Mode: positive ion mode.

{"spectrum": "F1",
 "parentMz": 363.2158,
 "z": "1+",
 "peakList": [[72.0810,184],[81.0699,249,"C6H9+"],[95.0856,185,"C7H11+"],[97.0649,307,"C6H9O+"],[105.0698,224,"C8H9+"],[107.0855,260,"C8H11+"],[109.0648,188,"C7H9O+"],[119.0856,175,"C9H11+"],[121.0647,889,"C8H9O+"],[123.0804,509,"C8H11O+"],[131.0855,190,"C10H11+"],[133.1008,236,"C10H13+"],[135.0802,203,"C9H11O+"],[145.1010,197,"C11H13+"],[157.1014,181,"C12H13+"],[159.1163,236,"C12H15+"],[281.1894,493,"C20H25O+ (loss of CH6O4)"],[299.1996,194,"C20H27O2+ (loss of CH2O2 + H2O)"],[309.1849,533,"C21H25O2+ (loss of 3 H2O)"],[327.1956,345,"C21H27O3+ (loss of 2 H2O)"],[345.2058,426,"C21H29O4+ (loss of H2O)"],[363.2170,999,"C21H31O5+ precursor"]]}
Ion C21H31O5+, likely [M+H]+ of C21H30O5; structure open. (p = 0.99). RT 244 s.
Candidates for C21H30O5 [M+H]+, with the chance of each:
  Hydrocortisone, CC12CCC(=O)C=C1CCC1C2C(O)CC2(C)C1CCC2(O)C(=O)CO (13%)
  6-Hydroxycorticosterone, CC12CCC(=O)C=C1C(O)CC1C2C(O)CC2(C)C(C(=O)CO)CCC12 (7%)
  CC12CCC(=O)C=C1CCC1C2C(O)CC2(C=O)C(C(O)CO)CCC12 (6%)
  CC12CCC(=O)C=C1CCC1C2C(O)CC2(C)C(C(=O)C(O)O)CCC12 (5%)
  something else (69%)

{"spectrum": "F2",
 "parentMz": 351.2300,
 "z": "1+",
 "peakList": [[93.0679,39],[95.0835,53],[145.0990,41],[157.1010,44,"C12H13+ (loss of C12H18O2)"],[159.1168,138,"C12H15+ (loss of C12H16O2)"],[183.1166,47,"C14H15+ (loss of C10H16O2)"],[195.1166,88,"C15H15+ (loss of C9H16O2)"],[197.1322,93,"C15H17+ (loss of C9H14O2)"],[199.1479,120,"C15H19+ (loss of C9H12O2)"],[209.1322,104,"C16H17+ (loss of C8H14O2)"],[211.1480,126,"C16H19+ (loss of C8H12O2)"],[223.1481,101,"C17H19+ (loss of C7H12O2)"],[225.1274,40,"C16H17O+ (loss of C8H14O)"],[237.1635,40,"C18H21+ (loss of C6H10O2)"],[241.1220,52,"C16H17O2+ (loss of C8H14)"],[243.1376,122,"C16H19O2+ (loss of C8H12)"],[251.1792,40,"C19H23+ (loss of C5H8O2)"],[269.1533,60,"C18H21O2+ (loss of C6H10)"],[305.2257,478,"C23H29+ (loss of CH2O2)"],[306.2288,65],[333.2209,207,"C24H29O+ (loss of H2O)"],[351.2324,999,"C24H31O2+ precursor"]]}
Ion formula C24H31O2+; adduct and structure open. (p = 1.00). RT 263 s.

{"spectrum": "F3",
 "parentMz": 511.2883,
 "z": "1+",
 "peakList": [[70.0655,27,"C4H8N+"],[81.0698,26,"C6H9+"],[84.0808,22,"C5H10N+"],[86.0965,20,"C5H12N+"],[107.0856,18,"C8H11+"],[110.0712,70,"C5H8N3+"],[120.0806,53,"C8H10N+"],[124.0410,17],[130.0649,77,"C9H8N+"],[134.0271,17],[138.0526,95,"C5H9NNaO2+"],[142.0628,125,"C8H9NNa+"],[154.0838,52,"C6H13NNaO2+"],[156.0763,19,"C6H10N3O2+"],[188.0680,62,"C9H11NNaO2+"],[198.0873,64,"C8H12N3O3+"],[282.1559,44],[301.1514,304],[368.2309,149,"C20H31N3NaO2+ (loss of C6H9NO3)"],[414.2368,306],[415.2389,27],[511.2885,999,"C26H40N4NaO5+ precursor"]]}
Ion C26H40N4NaO5+, likely [M+Na]+ of C26H40N4O5; structure open. (p = 0.95). RT 232 s.

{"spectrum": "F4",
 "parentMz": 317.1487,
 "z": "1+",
 "peakList": [[81.0701,54,"C6H9+"],[95.0855,57,"C7H11+"],[105.0701,48,"C8H9+"],[107.0854,48,"C8H11+"],[109.1012,54,"C8H13+"],[119.0856,61,"C9H11+ (loss of C8H10N2O4)"],[121.1014,59,"C9H13+ (loss of C8H8N2O4)"],[123.1167,49,"C9H15+ (loss of C8H6N2O4)"],[134.0596,54,"C8H8NO+ (loss of C9H13NO3)"],[145.1014,51,"C11H13+ (loss of C6H8N2O4)"],[152.0701,87,"C8H10NO2+ (loss of C9H11NO2)"],[159.1167,52,"C12H15+ (loss of C5H6N2O4)"],[229.1338,999,"C14H17N2O+ (loss of C3H4O3)"],[230.1372,99],[255.1495,85,"C16H19N2O+ (loss of CH2O3)"],[257.1282,414,"C15H17N2O2+ (loss of C2H4O2)"],[260.0376,80],[271.1441,453,"C16H19N2O2+ (loss of CH2O2)"],[289.1543,510,"C16H21N2O3+ (loss of CO)"],[299.1383,290,"C17H19N2O3+ (loss of H2O)"],[299.1989,76],[317.1473,72,"C17H21N2O4+ precursor"]]}
Ion C17H21N2O4+, likely [M+H]+ of C17H20N2O4; structure open. Class: Tetrapyrroles and derivatives. (p = 0.83). RT 256 s.
Candidates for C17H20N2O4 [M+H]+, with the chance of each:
  CCC1=C(C)C(=O)NC1=Cc1[nH]c(C=O)c(CCC(=O)O)c1C (in silico) (11%)
  CCC1=C(C)C(=Cc2[nH]c(C=O)c(CCC(=O)O)c2C)NC1=O (in silico) (5%)
  something else (84%)

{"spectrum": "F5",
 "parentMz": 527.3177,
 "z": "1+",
 "peakList": [[65.9805,31],[69.0703,29],[70.0655,48],[81.0702,29],[86.0962,25],[92.0215,24],[109.1015,27],[147.1169,29],[185.0421,444,"C6H10NaO5+"],[264.2762,27],[365.2664,984,"C20H38NaO4+ (loss of C6H10O5)"],[366.2694,45],[424.3345,31],[465.3175,41,"C25H46NaO6+ (loss of CH2O3)"],[500.1534,32],[527.3205,999,"C26H48NaO9+ precursor"]]}
Ion C26H48NaO9+, likely [M+Na]+ of C26H48O9; structure open. (p = 0.91). RT 243 s.

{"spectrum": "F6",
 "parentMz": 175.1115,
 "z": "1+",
 "peakList": [[55.0181,21,"C3H3O+ (loss of C9H12)"],[67.0545,75,"C5H7+ (loss of C7H8O)"],[69.0701,39,"C5H9+ (loss of C7H6O)"],[79.0543,22,"C6H7+ (loss of C6H8O)"],[81.0700,90,"C6H9+ (loss of C6H6O)"],[91.0542,171,"C7H7+ (loss of C5H8O)"],[95.0854,38,"C7H11+ (loss of C5H4O)"],[105.0699,179,"C8H9+ (loss of C4H6O)"],[107.0856,46,"C8H11+ (loss of C4H4O)"],[115.0542,33,"C9H7+ (loss of C3H8O)"],[119.0492,22,"C8H7O+ (loss of C4H8)"],[119.0855,302,"C9H11+ (loss of C3H4O)"],[129.0700,86,"C10H9+ (loss of C2H6O)"],[131.0852,89,"C10H11+ (loss of C2H4O)"],[133.0647,40,"C9H9O+ (loss of C3H6)"],[133.1011,224,"C10H13+ (loss of C2H2O)"],[135.0441,44],[147.0806,69,"C10H11O+ (loss of C2H4)"],[147.1167,162,"C11H15+ (loss of CO)"],[157.1011,279,"C12H13+ (loss of H2O)"],[160.0517,43],[175.1117,999,"C12H15O+ precursor"]]}
Ion formula C12H15O+; adduct and structure open. Possibly formed in the source. (p = 1.00). RT 244 s.

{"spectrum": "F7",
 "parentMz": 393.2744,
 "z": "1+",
 "peakList": [[67.0546,85,"C5H7+"],[70.0654,999,"C4H8N+"],[72.0811,146,"C4H10N+"],[79.0544,96,"C6H7+"],[81.0700,82,"C6H9+"],[87.0917,379,"C4H11N2+"],[88.0757,157,"C4H10NO+"],[93.0698,93,"C7H9+"],[95.0855,81,"C7H11+"],[107.0854,103,"C8H11+"],[109.1012,69,"C8H13+"],[121.1012,117,"C9H13+"],[147.0805,63,"C10H11O+"],[201.0911,64,"C13H13O2+ (loss of C9H24N2O2)"],[225.1639,64],[243.1746,88,"C17H23O+ (loss of C5H14N2O3)"],[271.1696,61],[328.2269,153,"C21H30NO2+ (loss of CH7NO2)"],[357.2532,342,"C22H33N2O2+ (loss of 2 H2O)"],[358.2335,59],[375.2635,415,"C22H35N2O3+ (loss of H2O)"],[393.2751,177,"C22H37N2O4+ precursor"]]}
Ion C22H37N2O4+, likely [M+H]+ of C22H36N2O4; structure open. (p = 0.84). RT 252 s.

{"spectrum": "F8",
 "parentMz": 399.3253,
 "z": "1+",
 "peakList": [[81.0700,252,"C6H9+"],[93.0699,167,"C7H9+"],[95.0855,226,"C7H11+"],[105.0698,153,"C8H9+"],[107.0854,250,"C8H11+"],[109.1011,411,"C8H13+"],[119.0856,138,"C9H11+"],[121.1011,158,"C9H13+"],[133.1011,167,"C10H13+"],[135.1168,139,"C10H15+"],[145.1012,260,"C11H13+"],[147.1167,163,"C11H15+"],[159.1167,300,"C12H15+"],[173.1326,127,"C13H17+"],[199.1482,144,"C15H19+"],[200.1280,136],[213.1637,213,"C16H21+ (loss of C11H22O2)"],[227.1797,156,"C17H23+ (loss of C10H20O2)"],[255.2101,148,"C19H27+ (loss of C8H16O2)"],[381.3150,999,"C27H41O+ (loss of H2O)"],[382.3185,155],[399.3257,560,"C27H43O2+ precursor"]]}
Ion formula C27H43O2+; adduct and structure open. (p = 1.00). RT 266 s.

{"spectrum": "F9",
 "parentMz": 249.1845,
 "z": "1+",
 "peakList": [[67.0545,227,"C5H7+ (loss of C11H18O2)"],[79.0543,241,"C6H7+ (loss of C10H18O2)"],[81.0700,205,"C6H9+ (loss of C10H16O2)"],[83.0856,100,"C6H11+ (loss of C10H14O2)"],[91.0542,128,"C7H7+ (loss of C9H18O2)"],[93.0698,470,"C7H9+ (loss of C9H16O2)"],[95.0854,225,"C7H11+ (loss of C9H14O2)"],[107.0854,266,"C8H11+ (loss of C8H14O2)"],[109.1011,77,"C8H13+ (loss of C8H12O2)"],[119.0854,114,"C9H11+ (loss of C7H14O2)"],[121.1011,867,"C9H13+ (loss of C7H12O2)"],[123.0439,92,"C7H7O2+ (loss of C9H18)"],[131.0854,95,"C10H11+ (loss of C6H14O2)"],[133.1010,176,"C10H13+ (loss of C6H12O2)"],[135.1167,325,"C10H15+ (loss of C6H10O2)"],[137.0960,184,"C9H13O+ (loss of C7H12O)"],[147.1167,96,"C11H15+ (loss of C5H10O2)"],[149.0959,113,"C10H13O+ (loss of C6H12O)"],[151.1116,98,"C10H15O+ (loss of C6H10O)"],[213.1637,110,"C16H21+ (loss of 2 H2O)"],[231.1741,134,"C16H23O+ (loss of H2O)"],[249.1848,999,"C16H25O2+ precursor"]]}
Ion formula C16H25O2+; adduct and structure open. (p = 1.00). RT 267 s.

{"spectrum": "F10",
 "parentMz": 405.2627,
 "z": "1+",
 "peakList": [[81.0700,125,"C6H9+"],[95.0854,180,"C7H11+"],[97.0648,190,"C6H9O+"],[107.0855,183,"C8H11+"],[121.1011,134,"C9H13+"],[145.1012,126,"C11H13+"],[147.1169,121,"C11H15+"],[157.1011,133,"C12H13+"],[159.1167,208,"C12H15+"],[195.1164,138,"C15H15+"],[197.1324,150,"C15H17+"],[209.1322,129,"C16H17+ (loss of C8H20O5)"],[211.1481,141,"C16H19+ (loss of C8H18O5)"],[243.1370,121,"C16H19O2+ (loss of C8H18O3)"],[305.2265,318,"C23H29+ (loss of CH8O5)"],[323.2362,417,"C23H31O+ (loss of CH6O4)"],[333.2213,277,"C24H29O+ (loss of H8O4)"],[351.2318,999,"C24H31O2+ (loss of 3 H2O)"],[352.2356,122],[369.2426,638,"C24H33O3+ (loss of 2 H2O)"],[387.2528,343,"C24H35O4+ (loss of H2O)"],[405.2674,204,"C24H37O5+ precursor"]]}
Ion C24H37O5+, likely [M+H]+ of C24H36O5; structure open. Class: Steroids and steroid derivatives. (p = 0.84). RT 262 s.
Candidates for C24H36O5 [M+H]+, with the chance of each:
  12alpha-hydroxy-3,7-diketocholanic acid, CC(CCC(=O)O)C1CCC2C3C(=O)CC4CC(=O)CCC4(C)C3CC(O)C12C (15%)
  3alpha,12alpha-Dihydroxy-6-oxo-5beta-chol-7-en-24-oic Acid, CC(CCC(=O)O)C1CCC2C3=CC(=O)C4CC(O)CCC4(C)C3CC(O)C21C (9%)
  6,7-diketolithocholic acid, CC(CCC(=O)O)C1CCC2C3C(=O)C(=O)C4CC(O)CCC4(C)C3CCC12C (4%)
  3alpha-Hydroxy-1,7-dioxo-5beta-cholan-24-oic Acid, CC(CCC(=O)O)C1CCC2C3C(=O)CC4CC(O)CC(=O)C4(C)C3CCC12C (4%)
  2beta,3beta-Dihydroxy-6-oxo-5alpha-chol-7-en-24-oic acid, CC(CCC(=O)O)C1CCC2C3=CC(=O)C4CC(O)C(O)CC4(C)C3CCC21C (3%)
  something else (65%)

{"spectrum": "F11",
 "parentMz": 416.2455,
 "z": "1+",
 "peakList": [[67.0545,197,"C5H7+"],[69.0702,140,"C5H9+"],[70.0654,262,"C4H8N+"],[79.0545,196,"C6H7+"],[81.0700,295,"C6H9+"],[86.0600,281,"C4H8NO+"],[93.0699,306,"C7H9+"],[95.0855,267,"C7H11+"],[105.0699,149,"C8H9+"],[107.0855,392,"C8H11+"],[109.1014,197,"C8H13+"],[119.0856,143,"C9H11+"],[121.1012,249,"C9H13+"],[133.1012,150,"C10H13+"],[135.1168,396,"C10H15+"],[147.1172,165,"C11H15+"],[149.1326,281,"C11H17+"],[167.0702,672,"C9H11O3+"],[181.0493,413,"C9H9O4+"],[191.0703,236,"C11H11O3+"],[259.2048,140,"C18H27O+ (loss of C3H11NO4S)"],[277.2161,999,"C18H29O2+ (loss of C3H9NO3S)"]]}
Level 4: C21H37NO5S | [M+H]+. RT 248 s.

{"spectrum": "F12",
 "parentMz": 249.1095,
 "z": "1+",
 "peakList": [[55.0547,42,"C4H7+ (loss of C8H11NaO4)"],[67.0545,64,"C5H7+ (loss of C7H11NaO4)"],[79.0543,75,"C6H7+ (loss of C6H11NaO4)"],[81.0701,98,"C6H9+ (loss of C6H9NaO4)"],[91.0544,49,"C7H7+ (loss of C5H11NaO4)"],[93.0699,105,"C7H9+ (loss of C5H9NaO4)"],[95.0855,87,"C7H11+ (loss of C5H7NaO4)"],[105.0698,61,"C8H9+ (loss of C4H9NaO4)"],[107.0855,130,"C8H11+ (loss of C4H7NaO4)"],[119.0856,73,"C9H11+ (loss of C3H7NaO4)"],[121.1011,154,"C9H13+ (loss of C3H5NaO4)"],[123.0805,51,"C8H11O+ (loss of C4H7NaO3)"],[131.0856,48,"C10H11+ (loss of C2H7NaO4)"],[133.1016,71,"C10H13+ (loss of C2H5NaO4)"],[135.1165,63,"C10H15+ (loss of C2H3NaO4)"],[147.1168,37,"C11H15+ (loss of CH3NaO4)"],[185.1320,37],[189.1639,43],[213.1640,36],[231.1381,59],[231.1748,60],[249.1099,999,"C12H18NaO4+ precursor"]]}
Ion C12H18NaO4+, likely [M+Na]+ of C12H18O4; structure open. (p = 0.91). RT 234 s.

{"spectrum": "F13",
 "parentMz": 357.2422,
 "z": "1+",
 "peakList": [[81.0701,159,"C6H9+"],[93.0696,151,"C7H9+"],[95.0854,181,"C7H11+"],[97.0647,196,"C6H9O+"],[105.0699,126,"C8H9+"],[107.0854,158,"C8H11+"],[119.0856,163,"C9H11+"],[121.1012,125,"C9H13+"],[137.0594,263,"C8H9O2+"],[145.1011,126,"C11H13+"],[157.1011,133,"C12H13+"],[159.1165,148,"C12H15+ (loss of C11H18O3)"],[161.0601,125,"C10H9O2+ (loss of C13H24O)"],[165.0544,138,"C9H9O3+ (loss of C14H24)"],[213.1268,171,"C15H17O+ (loss of C8H16O2)"],[261.0914,154],[269.1884,127],[307.0960,286],[321.1126,186],[321.2206,189,"C23H29O+ (loss of 2 H2O)"],[339.2309,432,"C23H31O2+ (loss of H2O)"],[357.2419,999,"C23H33O3+ precursor"]]}
Ion formula C23H33O3+; adduct and structure open. (p = 0.99). RT 239 s.
Candidates, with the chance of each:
  Digitoxigenin, CC12CCC(O)CC1CCC1C2CCC2(C)C(C3=CC(=O)OC3)CCC12O as [M+H-H2O]+ (11%)
  beta-Anhydroepidigitoxigenin, CC12CCC3C(CCC4CC(O)CCC43C)C1=CCC2C1=CC(=O)OC1 as [M+H]+ (10%)
  Rostafuroxin, CC12CCC(O)CC1CCC1C2CCC2(C)C(O)(c3ccoc3)CCC12O as [M+H-H2O]+ (9%)
  CC12CCC(O)CC1CCC1C2CCC2(C)C(c3ccoc3)CC3OC312 as [M+H]+ (8%)
  C=C1CCC2(CCC3C4CC(O)C5=CC(=O)CCC5(C)C4CCC32C)O1 as [M+H]+ (3%)
  something else (59%)

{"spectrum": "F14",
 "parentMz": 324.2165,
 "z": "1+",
 "peakList": [[55.0545,79,"C4H7+"],[67.0544,105,"C5H7+"],[69.0700,127,"C5H9+"],[81.0701,229,"C6H9+"],[83.0491,196],[83.0854,79,"C6H11+"],[93.0701,142,"C7H9+"],[95.0855,293,"C7H11+"],[99.0439,111],[105.0696,101,"C8H9+"],[107.0855,151,"C8H11+"],[109.0645,115],[109.1011,196,"C8H13+"],[111.0801,149,"C7H11O+"],[119.0851,121,"C9H11+"],[121.1013,181,"C9H13+"],[123.1163,107,"C9H15+"],[131.0850,72,"C10H11+ (loss of C8H19NO4)"],[133.1010,105,"C10H13+ (loss of C8H17NO4)"],[208.1328,99,"C12H18NO2+ (loss of C6H12O2)"],[306.2056,450,"C18H28NO3+ (loss of H2O)"],[324.2151,999,"C18H30NO4+ precursor"]]}
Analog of 1-methyl-4-(6-methylhept-5-en-2-yl)-2,3-dioxabicyclo[2.2.2]oct-5-ene (CC(C)=CCCC(C)C12C=CC(C)(CC1)OO2); mass difference +87.0320, +C3H5NO2. (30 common, 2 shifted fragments) Ion C18H30NO4+, neutral C18H29NO4. The scaffold is a hypothesis. RT 241 s.

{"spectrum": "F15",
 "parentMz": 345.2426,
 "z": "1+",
 "peakList": [[81.0700,269,"C6H9+"],[93.0700,190,"C7H9+"],[107.0853,311,"C8H11+"],[109.1010,225,"C8H13+"],[119.0853,170,"C9H11+"],[121.1009,290,"C9H13+"],[133.1011,232,"C10H13+"],[137.0596,178],[145.1017,300,"C11H13+"],[147.1167,404,"C11H15+ (loss of C11H18O3)"],[159.1170,565,"C12H15+ (loss of C10H18O3)"],[161.1330,312,"C12H17+ (loss of C10H16O3)"],[173.1320,295,"C13H17+ (loss of C9H16O3)"],[185.1323,222,"C14H17+ (loss of C8H16O3)"],[253.1948,765],[271.2053,246],[281.2256,274,"C21H29+ (loss of CH2O2 + H2O)"],[299.2360,185],[309.2202,205,"C22H29O+ (loss of 2 H2O)"],[313.1068,240],[327.2311,999,"C22H31O2+ (loss of H2O)"],[345.2408,512,"C22H33O3+ precursor"]]}
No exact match. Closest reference: Deoxycholic acid, CC(CCC(=O)O)C1CCC2C3CCC4CC(O)CCC4(C)C3CC(O)C12C ([M+H-H2O]+ 375.2894), shifted by -30.0470 (-C2H6). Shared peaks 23, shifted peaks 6. Ion formula C22H33O3+. Treat the relationship as a lead only. RT 245 s.

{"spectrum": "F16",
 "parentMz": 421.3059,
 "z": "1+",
 "peakList": [[81.0697,93,"C6H9+"],[84.0808,246,"C5H10N+"],[95.0856,137,"C7H11+"],[105.0698,81,"C8H9+"],[107.0853,117,"C8H11+"],[109.1010,118,"C8H13+"],[119.0852,124,"C9H11+"],[121.1011,82,"C9H13+"],[133.1008,88,"C10H13+"],[135.1160,87,"C10H15+"],[145.1008,91,"C11H13+"],[147.1165,83,"C11H15+"],[159.1164,87,"C12H15+"],[161.1321,80,"C12H17+"],[201.1627,89],[292.2271,157,"C18H30NO2+ (loss of C6H11NO2)"],[294.2420,110,"C18H32NO2+ (loss of C6H9NO2)"],[358.2737,82,"C23H36NO2+ (loss of CH5NO2)"],[360.2903,252,"C23H38NO2+ (loss of CH3NO2)"],[376.2851,190,"C23H38NO3+ (loss of CH3NO)"],[403.2944,83,"C24H39N2O3+ (loss of H2O)"],[421.3047,999,"C24H41N2O4+ precursor"]]}
Ion formula probably C24H41N2O4+. (p = 0.78). RT 251 s.

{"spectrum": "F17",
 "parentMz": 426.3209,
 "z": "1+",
 "peakList": [[81.0699,155,"C6H9+"],[84.0809,877],[93.0700,134,"C7H9+"],[95.0856,152,"C7H11+"],[105.0696,110,"C8H9+"],[107.0854,114,"C8H11+"],[109.1017,127,"C8H13+"],[119.0855,89,"C9H11+"],[121.1011,105,"C9H13+"],[133.1012,97,"C10H13+"],[145.1008,117,"C11H13+"],[147.1161,108,"C11H15+"],[159.1168,140,"C12H15+"],[161.1328,93,"C12H17+"],[175.1119,87,"C12H15O+"],[185.1321,97,"C14H17+"],[186.0585,109],[199.1481,97,"C15H19+"],[278.2110,128,"C17H28NO2+ (loss of C7H16O3)"],[355.2628,999,"C24H35O2+ (loss of H9NO3)"],[372.2602,149],[373.2731,320,"C24H37O3+ (loss of 2 H2O + NH3)"]]}
Ion formula C24H44NO5+; adduct and structure open. (p = 1.00). RT 259 s.

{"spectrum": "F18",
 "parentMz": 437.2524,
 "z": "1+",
 "peakList": [[60.0813,290],[84.0807,169],[85.0285,999,"C4H5O2+"],[93.0696,101,"C7H9+"],[95.0855,215,"C7H11+"],[107.0854,131,"C8H11+"],[109.0649,99,"C7H9O+"],[109.1013,143,"C8H13+"],[119.0853,121,"C9H11+"],[121.1012,184,"C9H13+"],[123.0440,580,"C7H7O2+"],[133.1011,192,"C10H13+"],[145.1011,113,"C11H13+"],[159.1168,188,"C12H15+"],[173.1322,117,"C13H17+"],[179.0337,462,"C9H7O4+"],[185.1323,112,"C14H17+"],[235.0963,270,"C13H15O4+"],[277.1794,442,"C17H25O3+ (loss of C7H12O4)"],[299.0912,112],[419.2426,372,"C24H35O6+ (loss of H2O)"],[437.2551,822,"C24H37O7+ precursor"]]}
Precursor ion composition C24H37O7+; no structure assigned. RT 255 s.

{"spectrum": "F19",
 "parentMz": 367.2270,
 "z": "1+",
 "peakList": [[81.0700,158,"C6H9+"],[93.0699,227,"C7H9+"],[95.0857,209,"C7H11+"],[107.0855,153,"C8H11+"],[119.0856,178,"C9H11+"],[145.1014,157,"C11H13+"],[159.1168,284,"C12H15+"],[183.1163,150,"C14H15+ (loss of C10H16O3)"],[195.1166,286,"C15H15+ (loss of C9H16O3)"],[197.1324,779,"C15H17+ (loss of C9H14O3)"],[209.1319,144,"C16H17+ (loss of C8H14O3)"],[211.1483,519,"C16H19+ (loss of C8H12O3)"],[225.1276,307,"C16H17O+ (loss of C8H14O2)"],[241.1227,347,"C16H17O2+ (loss of C8H14O)"],[243.1383,248,"C16H19O2+ (loss of C8H12O)"],[257.1534,476,"C17H21O2+ (loss of C7H10O)"],[291.1735,255,"C21H23O+ (loss of C3H8O2)"],[303.2102,312,"C23H27+ (loss of CH2O2 + H2O)"],[309.1843,168,"C21H25O2+ (loss of C3H6O)"],[321.2211,813,"C23H29O+ (loss of CH2O2)"],[331.2054,335,"C24H27O+ (loss of 2 H2O)"],[349.2170,999,"C24H29O2+ (loss of H2O)"]]}
Ion formula C24H31O3+; adduct and structure open. (p = 1.00). RT 271 s.

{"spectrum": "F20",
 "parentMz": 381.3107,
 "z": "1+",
 "peakList": [[58.0656,212,"C3H8N+"],[67.0546,112,"C5H7+"],[70.0654,999,"C4H8N+"],[81.0700,185,"C6H9+"],[88.0758,94,"C4H10NO+"],[93.0699,64,"C7H9+"],[95.0855,211,"C7H11+"],[107.0855,69,"C8H11+"],[109.1012,117,"C8H13+"],[121.1012,89,"C9H13+"],[123.1167,61,"C9H15+"],[126.0913,48,"C7H12NO+"],[133.1011,60,"C10H13+"],[135.1167,72,"C10H15+"],[147.1167,49,"C11H15+"],[149.1323,47,"C11H17+"],[231.2106,86,"C17H27+ (loss of C5H14N2O3)"],[316.2631,157,"C21H34NO+ (loss of CH7NO2)"],[334.2739,163,"C21H36NO2+ (loss of CH5NO)"],[363.3007,581,"C22H39N2O2+ (loss of H2O)"],[364.3014,56],[381.3132,247,"C22H41N2O3+ precursor"]]}
Ion C22H41N2O3+, likely [M+H]+ of C22H40N2O3; structure open. (p = 0.79). RT 272 s.

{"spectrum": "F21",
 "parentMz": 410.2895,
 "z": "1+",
 "peakList": [[81.0700,49,"C6H9+"],[95.0853,34],[107.0854,53,"C8H11+"],[119.0856,34],[121.1009,34],[135.1164,37],[145.1010,42,"C11H13+"],[147.1168,38],[159.1171,62,"C12H15+"],[171.1169,44,"C13H15+"],[173.1326,36],[197.1326,54,"C15H17+"],[269.1894,90],[279.2109,34],[311.2364,39],[321.2216,143,"C23H29O+ (loss of H11NO4)"],[339.2316,366,"C23H31O2+ (loss of H9NO3)"],[340.2344,41],[357.2424,999,"C23H33O3+ (loss of 2 H2O + NH3)"],[358.2457,145],[375.2547,33],[410.2935,54,"C23H40NO5+ precursor"]]}
Ion formula C23H40NO5+; adduct and structure open. (p = 0.96). RT 273 s.

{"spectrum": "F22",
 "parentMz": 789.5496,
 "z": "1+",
 "peakList": [[107.0853,23],[159.1171,49,"C12H15+"],[161.1327,24],[171.1170,34],[173.1322,20],[185.1329,26],[199.1480,26],[213.1281,37],[213.1638,49,"C16H21+"],[231.1387,36],[279.2107,24],[281.2262,59,"C21H29+"],[305.2256,41,"C23H29+"],[323.2369,114,"C23H31O+"],[341.2476,999,"C23H33O2+"],[342.2509,93],[359.2581,329,"C23H35O3+"],[360.2612,26]]}
Ion formula C46H77O10+; adduct and structure open. (p = 0.96). RT 275 s.
Candidates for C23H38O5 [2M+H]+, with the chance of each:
  Norcholic acid, CC(CC(=O)O)C1CCC2C3C(O)CC4CC(O)CCC4(C)C3CC(O)C12C (30%)
  Noravicholic acid, CC(CC(=O)O)C1C(O)CC2C3C(O)CC4CC(O)CCC4(C)C3CCC21C (16%)
  something else (54%)

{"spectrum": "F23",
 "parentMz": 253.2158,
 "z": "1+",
 "peakList": [[55.0547,244,"C4H7+ (loss of C12H22O2)"],[67.0545,537,"C5H7+ (loss of C11H22O2)"],[69.0702,523,"C5H9+ (loss of C11H20O2)"],[79.0544,231,"C6H7+ (loss of C10H22O2)"],[81.0700,999,"C6H9+ (loss of C10H20O2)"],[83.0856,656,"C6H11+ (loss of C10H18O2)"],[93.0699,394,"C7H9+ (loss of C9H20O2)"],[95.0855,812,"C7H11+ (loss of C9H18O2)"],[97.1012,383,"C7H13+ (loss of C9H16O2)"],[99.0805,210,"C6H11O+ (loss of C10H18O)"],[107.0855,297,"C8H11+ (loss of C8H18O2)"],[109.1011,424,"C8H13+ (loss of C8H16O2)"],[111.0803,190,"C7H11O+ (loss of C9H18O)"],[121.1011,870,"C9H13+ (loss of C7H16O2)"],[123.1166,229,"C9H15+ (loss of C7H14O2)"],[133.1010,252,"C10H13+ (loss of C6H16O2)"],[135.1167,767,"C10H15+ (loss of C6H14O2)"],[147.1166,213],[161.1325,186],[217.1952,351,"C16H25+ (loss of 2 H2O)"],[235.2054,321,"C16H27O+ (loss of H2O)"],[253.2163,589,"C16H29O2+ precursor"]]}
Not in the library, but it fragments like FA 18:2;O offset by -44.0262 = -C2H4O. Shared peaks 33, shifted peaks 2. Ion C16H29O2+, neutral C16H28O2. The link is tentative. RT 274 s.

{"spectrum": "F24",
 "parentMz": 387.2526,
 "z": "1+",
 "peakList": [[81.0700,145,"C6H9+"],[93.0699,161,"C7H9+"],[95.0856,208,"C7H11+"],[107.0856,169,"C8H11+"],[109.1012,158,"C8H13+"],[119.0854,163,"C9H11+"],[137.0600,222],[145.1009,155,"C11H13+"],[157.1012,167,"C12H13+"],[159.1167,136,"C12H15+"],[167.0699,177],[169.1010,162,"C13H13+"],[183.1167,150,"C14H15+"],[209.1325,283,"C16H17+ (loss of C8H18O4)"],[223.1476,132,"C17H19+ (loss of C7H16O4)"],[227.1425,201,"C16H19O+ (loss of C8H16O3)"],[243.1378,136],[315.2114,177,"C24H27+ (loss of H8O4)"],[333.2210,470,"C24H29O+ (loss of 3 H2O)"],[351.2315,789,"C24H31O2+ (loss of 2 H2O)"],[369.2426,780,"C24H33O3+ (loss of H2O)"],[387.2537,999,"C24H35O4+ precursor"]]}
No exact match. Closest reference: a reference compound, CC(CCC(=O)O)C1CCC2C3C(=O)CC4CC(=O)CCC4(C)C3CCC12C ([M+H]+ 389.2686), shifted by -2.0157 (-H2). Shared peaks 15, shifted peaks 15. Formula C24H34O4, [M+H]+. Treat the relationship as a lead only. RT 243 s.

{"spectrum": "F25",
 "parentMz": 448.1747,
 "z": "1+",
 "peakList": [[70.0654,185,"C4H8N+"],[81.0699,119,"C6H9+"],[107.0489,225,"C7H7O+"],[121.0645,103,"C8H9O+"],[121.1010,106,"C9H13+"],[136.0617,282],[147.0439,667,"C9H7O2+"],[151.0752,263,"C9H11O2+"],[205.0497,397,"C11H9O4+"],[217.0496,806,"C12H9O4+"],[222.0756,162,"C11H12NO4+"],[234.0757,197,"C12H12NO4+"],[235.0601,413,"C12H11O5+"],[293.2105,138],[311.0907,525,"C18H15O5+ (loss of C8H11NO)"],[325.1065,368,"C19H17O5+ (loss of C7H9NO)"],[328.1176,125,"C18H18NO5+ (loss of C8H8O)"],[337.1081,270,"C20H17O5+ (loss of C6H9NO)"],[342.1338,270,"C19H20NO5+ (loss of C7H6O)"],[354.1324,271,"C20H20NO5+ (loss of C6H6O)"],[431.1487,224,"C26H23O6+ (loss of NH3)"],[448.1758,999,"C26H26NO6+ precursor"]]}
Ion C26H26NO6+, likely [M+H]+ of C26H25NO6; structure open. (p = 0.91). RT 253 s.

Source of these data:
Organism or sample type: Homo sapiens
Acquired on: Q Exactive
Preparation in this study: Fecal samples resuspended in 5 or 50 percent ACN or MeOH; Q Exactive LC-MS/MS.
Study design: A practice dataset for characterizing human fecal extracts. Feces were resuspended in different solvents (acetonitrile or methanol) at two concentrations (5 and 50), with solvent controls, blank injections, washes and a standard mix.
Sample metadata: material: feces; extract: 5% acetonitrile
Study: Fecal characterization test dataset
